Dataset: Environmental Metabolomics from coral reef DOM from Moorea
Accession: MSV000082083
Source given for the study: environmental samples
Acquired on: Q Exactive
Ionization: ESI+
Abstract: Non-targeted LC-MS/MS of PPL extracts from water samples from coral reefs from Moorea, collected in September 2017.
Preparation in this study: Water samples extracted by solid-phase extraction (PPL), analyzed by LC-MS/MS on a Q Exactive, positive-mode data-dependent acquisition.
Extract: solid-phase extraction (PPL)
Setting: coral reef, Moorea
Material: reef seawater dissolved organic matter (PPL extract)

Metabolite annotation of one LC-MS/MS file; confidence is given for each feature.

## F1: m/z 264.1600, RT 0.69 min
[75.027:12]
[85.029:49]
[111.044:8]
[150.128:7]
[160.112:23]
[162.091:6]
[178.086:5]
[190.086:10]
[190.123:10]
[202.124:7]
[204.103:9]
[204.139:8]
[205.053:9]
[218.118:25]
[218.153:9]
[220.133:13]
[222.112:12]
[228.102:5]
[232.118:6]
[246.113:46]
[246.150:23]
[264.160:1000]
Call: Ion formula C15H22NO3+; adduct and structure open. (p = 0.91)

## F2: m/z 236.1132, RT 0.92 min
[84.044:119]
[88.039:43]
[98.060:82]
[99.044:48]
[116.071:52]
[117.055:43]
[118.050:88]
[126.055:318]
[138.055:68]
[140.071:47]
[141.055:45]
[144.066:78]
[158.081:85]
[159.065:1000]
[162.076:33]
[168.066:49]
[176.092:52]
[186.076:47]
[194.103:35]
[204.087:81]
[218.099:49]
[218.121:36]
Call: Ion C9H18NO6+, likely [M+H]+ of C9H17NO6; structure open. (p = 0.90)

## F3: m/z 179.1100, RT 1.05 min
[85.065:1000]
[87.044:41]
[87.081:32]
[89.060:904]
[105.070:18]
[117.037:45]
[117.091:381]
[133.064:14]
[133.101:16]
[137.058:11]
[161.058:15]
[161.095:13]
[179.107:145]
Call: Ion C8H19O2S+; neutral C8H18O2S, RDBE 0; structure open.

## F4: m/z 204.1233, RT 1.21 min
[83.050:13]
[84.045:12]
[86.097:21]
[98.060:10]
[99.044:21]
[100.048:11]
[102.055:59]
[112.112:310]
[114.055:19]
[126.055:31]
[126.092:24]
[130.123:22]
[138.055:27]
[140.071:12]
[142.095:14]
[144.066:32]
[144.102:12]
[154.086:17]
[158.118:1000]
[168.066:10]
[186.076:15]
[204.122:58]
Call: Ion formula C9H18NO4+; adduct and structure open. Class: Carboxylic acids and derivatives. (p = 1.00)

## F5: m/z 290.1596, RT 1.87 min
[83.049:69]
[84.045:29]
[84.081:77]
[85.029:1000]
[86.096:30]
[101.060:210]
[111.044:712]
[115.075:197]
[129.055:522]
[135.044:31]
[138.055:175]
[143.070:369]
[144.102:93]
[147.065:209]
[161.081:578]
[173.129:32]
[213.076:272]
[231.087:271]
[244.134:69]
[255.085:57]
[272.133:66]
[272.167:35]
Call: Fragment formulas: 213.076 C10H13O5+, 161.081 C7H13O4+, 143.070 C7H11O3+, 129.055 C6H9O3+, 111.044 C6H7O2+, 85.029 C4H5O2+. Level 3: CAR 6:1;O2 | C13H23NO6 | [M+H]+. The places of the oxygens and of any double bond are not determined.

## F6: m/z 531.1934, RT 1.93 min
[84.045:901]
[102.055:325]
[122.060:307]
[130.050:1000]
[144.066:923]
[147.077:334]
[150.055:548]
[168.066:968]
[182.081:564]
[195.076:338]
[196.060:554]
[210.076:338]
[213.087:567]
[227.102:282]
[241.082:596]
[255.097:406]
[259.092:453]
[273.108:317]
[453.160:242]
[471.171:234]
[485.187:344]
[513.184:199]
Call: Ion C21H31N4O12+, likely [M+H]+ of C21H30N4O12; structure open. Class: Carboxylic acids and derivatives. (p = 0.91)

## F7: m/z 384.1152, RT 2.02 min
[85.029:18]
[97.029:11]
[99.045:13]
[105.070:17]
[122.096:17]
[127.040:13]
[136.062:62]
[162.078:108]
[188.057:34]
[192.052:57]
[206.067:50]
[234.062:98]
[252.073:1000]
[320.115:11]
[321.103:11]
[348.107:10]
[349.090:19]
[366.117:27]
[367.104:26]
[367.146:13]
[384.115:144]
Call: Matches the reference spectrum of S-N6-succinyladenosine. Formula C14H17N5O8, ion [M+H]+, structure O=C(O)CC(Nc1ncnc2c1ncn2C1OC(CO)C(O)C1O)C(=O)O. (Nucleosides, nucleotides, and analogues / Purine nucleosides)

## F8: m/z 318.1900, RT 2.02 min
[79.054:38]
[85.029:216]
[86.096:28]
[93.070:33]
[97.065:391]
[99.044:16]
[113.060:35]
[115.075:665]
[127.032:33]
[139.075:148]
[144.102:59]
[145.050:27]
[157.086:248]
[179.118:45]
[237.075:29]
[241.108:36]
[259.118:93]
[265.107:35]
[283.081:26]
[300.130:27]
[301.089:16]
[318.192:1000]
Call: Ion formula C15H28NO6+; adduct and structure open. (p = 0.99)

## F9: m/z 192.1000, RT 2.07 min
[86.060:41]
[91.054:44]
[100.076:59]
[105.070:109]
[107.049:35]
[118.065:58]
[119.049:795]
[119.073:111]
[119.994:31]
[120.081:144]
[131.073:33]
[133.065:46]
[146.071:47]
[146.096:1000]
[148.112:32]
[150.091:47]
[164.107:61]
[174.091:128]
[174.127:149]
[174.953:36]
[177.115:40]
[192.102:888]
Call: Ion formula C11H14NO2+; adduct and structure open. (p = 0.92)

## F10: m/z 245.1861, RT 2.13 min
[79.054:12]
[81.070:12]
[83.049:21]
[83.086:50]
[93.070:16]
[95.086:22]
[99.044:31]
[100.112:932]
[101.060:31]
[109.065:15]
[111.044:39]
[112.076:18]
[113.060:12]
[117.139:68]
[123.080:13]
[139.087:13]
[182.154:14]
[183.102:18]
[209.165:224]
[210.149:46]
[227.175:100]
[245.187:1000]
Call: Ion C12H25N2O3+, likely [M+H]+ of C12H24N2O3; structure open. (p = 0.98).
Candidates for C12H24N2O3 [M+H]+, with the chance of each: 6-(6-aminohexylamino)-6-oxohexanoic acid, NCCCCCCNC(=O)CCCCC(=O)O (in silico) (0.22) | not listed (0.78)

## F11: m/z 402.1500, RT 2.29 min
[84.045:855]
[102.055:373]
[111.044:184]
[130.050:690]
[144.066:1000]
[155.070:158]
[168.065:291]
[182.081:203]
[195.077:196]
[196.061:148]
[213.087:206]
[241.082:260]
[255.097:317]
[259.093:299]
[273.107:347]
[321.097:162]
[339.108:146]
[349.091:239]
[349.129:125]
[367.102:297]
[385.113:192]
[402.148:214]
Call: Peaks explained: 144.066 C6H10NO3+, 84.045 C4H6NO+. Ion formula C16H24N3O9+; adduct and structure open. Class: Carboxylic acids and derivatives. (p = 0.97)

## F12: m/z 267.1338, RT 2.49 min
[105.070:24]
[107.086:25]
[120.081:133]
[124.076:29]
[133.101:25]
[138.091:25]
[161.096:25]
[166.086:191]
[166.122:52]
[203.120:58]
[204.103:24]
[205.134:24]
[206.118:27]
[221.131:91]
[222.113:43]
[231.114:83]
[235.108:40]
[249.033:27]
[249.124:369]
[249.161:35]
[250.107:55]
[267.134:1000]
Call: Ion C13H19N2O4+, likely [M+H]+ of C13H18N2O4; structure open. (p = 0.86)

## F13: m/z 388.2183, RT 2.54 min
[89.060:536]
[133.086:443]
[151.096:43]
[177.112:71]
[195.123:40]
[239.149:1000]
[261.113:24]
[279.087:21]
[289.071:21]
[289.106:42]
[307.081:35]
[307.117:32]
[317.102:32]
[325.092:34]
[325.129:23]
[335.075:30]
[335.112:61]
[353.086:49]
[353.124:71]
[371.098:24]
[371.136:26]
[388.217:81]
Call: Ion C15H34NO10+, likely [M+NH4]+ of C15H30O10; structure open. (p = 0.95)

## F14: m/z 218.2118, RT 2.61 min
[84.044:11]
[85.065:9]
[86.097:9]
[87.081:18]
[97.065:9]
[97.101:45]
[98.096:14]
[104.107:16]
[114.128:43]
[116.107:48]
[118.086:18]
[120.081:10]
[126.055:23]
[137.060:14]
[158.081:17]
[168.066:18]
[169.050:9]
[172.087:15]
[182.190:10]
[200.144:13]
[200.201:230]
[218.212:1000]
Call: Ion C12H28NO2+, likely [M+H]+ of C12H27NO2; structure open. (p = 0.99)

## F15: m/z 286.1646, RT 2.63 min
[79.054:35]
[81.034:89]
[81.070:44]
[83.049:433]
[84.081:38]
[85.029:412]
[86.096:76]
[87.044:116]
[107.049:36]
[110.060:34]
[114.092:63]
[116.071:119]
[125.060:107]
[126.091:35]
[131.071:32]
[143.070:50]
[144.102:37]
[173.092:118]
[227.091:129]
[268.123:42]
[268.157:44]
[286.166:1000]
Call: acylcarnitine; CAR 7:2;O; C14H23NO5; [M+H]+.

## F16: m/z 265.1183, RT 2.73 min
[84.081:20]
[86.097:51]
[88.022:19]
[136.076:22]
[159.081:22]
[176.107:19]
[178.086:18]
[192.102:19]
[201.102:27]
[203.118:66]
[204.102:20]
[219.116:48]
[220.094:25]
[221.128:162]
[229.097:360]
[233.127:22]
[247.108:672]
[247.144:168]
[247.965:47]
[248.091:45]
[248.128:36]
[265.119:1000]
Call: Fragments: 247.108 C13H15N2O3+, 229.097 C13H13N2O2+, 221.128 C12H17N2O2+, 203.118 C12H15N2O+, 201.102 C12H13N2O+, 86.097 C5H12N+. Ion formula C13H17N2O4+; adduct and structure open. (p = 0.99)

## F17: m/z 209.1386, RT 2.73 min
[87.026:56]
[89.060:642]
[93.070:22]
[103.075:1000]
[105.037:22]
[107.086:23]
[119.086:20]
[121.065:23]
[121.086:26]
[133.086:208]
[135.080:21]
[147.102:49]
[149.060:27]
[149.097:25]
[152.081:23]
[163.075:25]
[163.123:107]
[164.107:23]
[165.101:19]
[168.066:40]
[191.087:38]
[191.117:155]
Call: Ion C9H21O5+, likely [M+H]+ of C9H20O5; structure open. (p = 0.99).
Candidates for C9H20O5 [M+H]+, with the chance of each: COCCOCCOCCOCCO (0.44) | not listed (0.56)

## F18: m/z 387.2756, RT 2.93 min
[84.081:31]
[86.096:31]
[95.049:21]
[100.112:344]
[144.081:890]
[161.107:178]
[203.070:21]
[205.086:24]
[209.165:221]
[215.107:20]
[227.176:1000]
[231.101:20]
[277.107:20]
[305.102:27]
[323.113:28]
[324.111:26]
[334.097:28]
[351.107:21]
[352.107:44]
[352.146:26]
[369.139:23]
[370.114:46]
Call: Ion C22H35N4O2+, likely [M+H]+ of C22H34N4O2; structure open. Class: Indoles and derivatives. (p = 0.97)

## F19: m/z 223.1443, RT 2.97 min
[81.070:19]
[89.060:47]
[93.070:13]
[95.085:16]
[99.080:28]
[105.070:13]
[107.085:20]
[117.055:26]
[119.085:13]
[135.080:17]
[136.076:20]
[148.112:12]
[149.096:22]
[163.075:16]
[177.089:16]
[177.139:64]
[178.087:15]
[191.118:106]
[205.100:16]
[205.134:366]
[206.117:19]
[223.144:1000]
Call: Ion formula C12H19N2O2+; adduct and structure open. (p = 1.00)

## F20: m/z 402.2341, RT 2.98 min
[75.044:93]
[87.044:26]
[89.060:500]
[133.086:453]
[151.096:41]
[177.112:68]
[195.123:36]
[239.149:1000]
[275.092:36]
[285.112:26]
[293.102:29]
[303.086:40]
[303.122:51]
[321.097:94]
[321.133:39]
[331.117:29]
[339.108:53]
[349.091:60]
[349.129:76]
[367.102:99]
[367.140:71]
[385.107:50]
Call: Assigned ions: 239.149 C10H23O6+, 177.112 C8H17O4+, 151.096 C6H15O4+, 133.086 C6H13O3+, 89.060 C4H9O2+, 75.044 C3H7O2+. Ion C16H36NO10+, likely [M+NH4]+ of C16H32O10; structure open. Class: Organooxygen compounds. (p = 0.97)

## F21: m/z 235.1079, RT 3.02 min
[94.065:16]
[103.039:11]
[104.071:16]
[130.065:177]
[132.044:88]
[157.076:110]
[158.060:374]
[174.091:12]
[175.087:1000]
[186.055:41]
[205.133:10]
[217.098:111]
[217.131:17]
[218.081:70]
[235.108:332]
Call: Fragment formulas: 217.098 C12H13N2O2+, 175.087 C10H11N2O+, 158.060 C10H8NO+, 157.076 C10H9N2+, 132.044 C8H6NO+, 130.065 C9H8N+. Ion C12H15N2O3+, likely [M+H]+ of C12H14N2O3; structure open. (p = 0.93).
Candidates for C12H14N2O3 [M+H]+, with the chance of each: COC(=O)C(N)CC1C(=O)Nc2ccccc21 (in silico) (0.15) | COC(=O)CC1c2ccccc2NC(=O)C1N (0.05) | COC(=O)C1CC2c3ccccc3NOC2N1 (0.05) | COC(=O)C1CC2(O)c3ccccc3NC2N1 (0.05) | not listed (0.70)

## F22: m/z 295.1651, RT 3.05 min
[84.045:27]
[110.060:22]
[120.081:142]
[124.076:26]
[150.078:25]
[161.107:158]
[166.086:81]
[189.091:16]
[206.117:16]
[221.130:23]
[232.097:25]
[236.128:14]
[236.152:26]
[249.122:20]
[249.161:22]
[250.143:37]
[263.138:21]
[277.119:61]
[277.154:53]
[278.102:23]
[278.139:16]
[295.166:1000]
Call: Ion formula probably C15H23N2O4+. (p = 0.88)

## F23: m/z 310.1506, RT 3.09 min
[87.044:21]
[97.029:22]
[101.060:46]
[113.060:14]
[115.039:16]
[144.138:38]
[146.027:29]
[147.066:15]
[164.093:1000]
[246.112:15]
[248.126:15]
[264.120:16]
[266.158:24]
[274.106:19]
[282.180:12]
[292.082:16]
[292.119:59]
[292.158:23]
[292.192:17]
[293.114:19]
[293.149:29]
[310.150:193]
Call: Peaks explained: 164.093 C7H10N5+, 101.060 C5H9O2+. Ion formula C13H20N5O4+; adduct and structure open. (p = 0.99)

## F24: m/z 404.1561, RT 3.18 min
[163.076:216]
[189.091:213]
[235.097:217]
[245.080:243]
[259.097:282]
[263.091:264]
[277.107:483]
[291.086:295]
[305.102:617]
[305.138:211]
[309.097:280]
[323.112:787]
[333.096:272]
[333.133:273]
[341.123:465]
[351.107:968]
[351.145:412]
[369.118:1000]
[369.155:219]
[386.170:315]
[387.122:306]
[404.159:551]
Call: Fragments: 369.118 C17H21O9+, 351.107 C17H19O8+, 323.112 C16H19O7+. Ion C17H26NO10+, likely [M+NH4]+ of C17H22O10; structure open. (p = 0.96)

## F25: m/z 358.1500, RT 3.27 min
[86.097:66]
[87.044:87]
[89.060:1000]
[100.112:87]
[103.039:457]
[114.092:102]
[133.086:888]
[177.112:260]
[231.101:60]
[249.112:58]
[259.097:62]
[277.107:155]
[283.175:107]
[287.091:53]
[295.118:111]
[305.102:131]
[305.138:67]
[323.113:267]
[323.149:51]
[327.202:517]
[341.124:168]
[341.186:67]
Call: Ion C16H24NO8+, likely [M+NH4]+ of C16H20O8; structure open. (p = 0.94)
